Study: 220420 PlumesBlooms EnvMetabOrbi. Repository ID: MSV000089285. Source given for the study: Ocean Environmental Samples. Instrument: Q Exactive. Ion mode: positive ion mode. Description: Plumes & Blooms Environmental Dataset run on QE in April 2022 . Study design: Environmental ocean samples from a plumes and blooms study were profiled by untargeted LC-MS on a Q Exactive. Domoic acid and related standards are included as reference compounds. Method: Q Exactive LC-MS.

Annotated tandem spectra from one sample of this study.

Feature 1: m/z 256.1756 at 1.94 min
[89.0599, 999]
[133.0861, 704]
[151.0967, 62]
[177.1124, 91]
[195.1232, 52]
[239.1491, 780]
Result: [M+NH4]+ of C10H22O6: pentaethylene glycol, OCCOCCOCCOCCOCCO. Estimated probability 0.91.
Peak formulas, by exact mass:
239.1491 = C10H23O6+
195.1232 = C8H19O5+ (piece *OCCOCCOCCOCCO)
177.1124 = C8H17O4+ (piece *CCOCCOCCOCCO)
151.0967 = C6H15O4+ (piece *OCCOCCOCCO)
133.0861 = C6H13O3+ (piece *CCOCCOCCO)
89.0599 = C4H9O2+ (piece *CCOCCO)
Ranked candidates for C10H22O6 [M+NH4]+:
pentaethylene glycol, OCCOCCOCCOCCOCCO (0.91)
other (0.09)

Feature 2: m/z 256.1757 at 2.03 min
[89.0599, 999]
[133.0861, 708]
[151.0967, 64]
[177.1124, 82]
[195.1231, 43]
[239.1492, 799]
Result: [M+NH4]+ of C10H22O6: pentaethylene glycol, OCCOCCOCCOCCOCCO. Estimated probability 0.91.
Peak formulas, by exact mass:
239.1492 = C10H23O6+
195.1231 = C8H19O5+ (piece *OCCOCCOCCOCCO)
177.1124 = C8H17O4+ (piece *CCOCCOCCOCCO)
151.0967 = C6H15O4+ (piece *OCCOCCOCCO)
133.0861 = C6H13O3+ (piece *CCOCCOCCO)
89.0599 = C4H9O2+ (piece *CCOCCO)
Ranked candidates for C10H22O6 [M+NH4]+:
pentaethylene glycol, OCCOCCOCCOCCOCCO (0.91)
other (0.09)

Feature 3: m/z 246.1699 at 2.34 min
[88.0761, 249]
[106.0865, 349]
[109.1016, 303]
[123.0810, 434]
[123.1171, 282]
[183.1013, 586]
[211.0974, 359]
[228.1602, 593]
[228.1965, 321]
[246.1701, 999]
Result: Best ion formula, uncertain: C12H24NO4+. Estimated probability 0.88.
Peak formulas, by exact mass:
246.1701 = C12H24NO4+ precursor
228.1602 = C12H22NO3+
183.1013 = C10H15O3+
123.1171 = C9H15+
109.1016 = C8H13+

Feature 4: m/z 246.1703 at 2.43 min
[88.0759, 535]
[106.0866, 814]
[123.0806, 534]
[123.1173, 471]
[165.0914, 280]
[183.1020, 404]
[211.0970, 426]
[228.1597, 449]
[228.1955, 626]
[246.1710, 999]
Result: The ion is C12H24NO4+. Estimated probability 1.00.
Peak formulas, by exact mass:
246.1710 = C12H24NO4+ precursor
228.1597 = C12H22NO3+
183.1020 = C10H15O3+
165.0914 = C10H13O2+
123.1173 = C9H15+
106.0866 = C4H12NO2+
88.0759 = C4H10NO+

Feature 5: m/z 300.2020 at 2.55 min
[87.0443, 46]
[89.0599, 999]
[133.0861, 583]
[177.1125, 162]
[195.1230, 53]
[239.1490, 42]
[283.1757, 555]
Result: [M+NH4]+ of C12H26O7: Hexaethylene glycol, OCCOCCOCCOCCOCCOCCO. Likely class: Organooxygen compounds. Estimated probability 0.95.
Peak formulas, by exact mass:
283.1757 = C12H27O7+
239.1490 = C10H23O6+ (piece *OCCOCCOCCOCCOCCO)
195.1230 = C8H19O5+ (piece *OCCOCCOCCOCCO)
133.0861 = C6H13O3+ (piece *CCOCCOCCO)
89.0599 = C4H9O2+ (piece *CCOCCO)
87.0443 = C4H7O2+
Ranked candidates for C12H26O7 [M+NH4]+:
Hexaethylene glycol, OCCOCCOCCOCCOCCOCCO (0.95)
other (0.05)

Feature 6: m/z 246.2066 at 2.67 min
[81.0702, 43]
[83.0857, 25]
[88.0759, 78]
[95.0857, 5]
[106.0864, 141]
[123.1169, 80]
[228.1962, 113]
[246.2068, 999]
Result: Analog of Thr-C9:0 (CCCCCCCCC(=O)NC(C(=O)O)C(C)O); mass difference -13.9793, +H2 -O. That gives C13H27NO3 ([M+H]+). Treat the relationship as a lead only.
Peak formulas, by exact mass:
246.2068 = C13H28NO3+ precursor
228.1962 = C13H26NO2+
123.1169 = C9H15+
106.0864 = C4H12NO2+
95.0857 = C7H11+
88.0759 = C4H10NO+
83.0857 = C6H11+
81.0702 = C6H9+

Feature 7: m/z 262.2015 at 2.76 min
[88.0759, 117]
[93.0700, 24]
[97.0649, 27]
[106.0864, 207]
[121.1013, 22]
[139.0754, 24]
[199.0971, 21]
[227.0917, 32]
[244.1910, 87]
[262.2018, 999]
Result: Ion C13H28NO4+, likely [M+H]+ of C13H27NO4; structure open. Likely class: Fatty Acyls. Estimated probability 0.83.
Peak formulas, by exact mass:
262.2018 = C13H28NO4+ precursor
244.1910 = C13H26NO3+
139.0754 = C8H11O2+
121.1013 = C9H13+
106.0864 = C4H12NO2+
97.0649 = C6H9O+
93.0700 = C7H9+
88.0759 = C4H10NO+

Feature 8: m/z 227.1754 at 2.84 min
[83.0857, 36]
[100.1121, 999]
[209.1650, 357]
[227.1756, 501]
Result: The ion is C12H23N2O2+. Estimated probability 1.00.
Peak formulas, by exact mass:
227.1756 = C12H23N2O2+ precursor
209.1650 = C12H21N2O+
100.1121 = C6H14N+
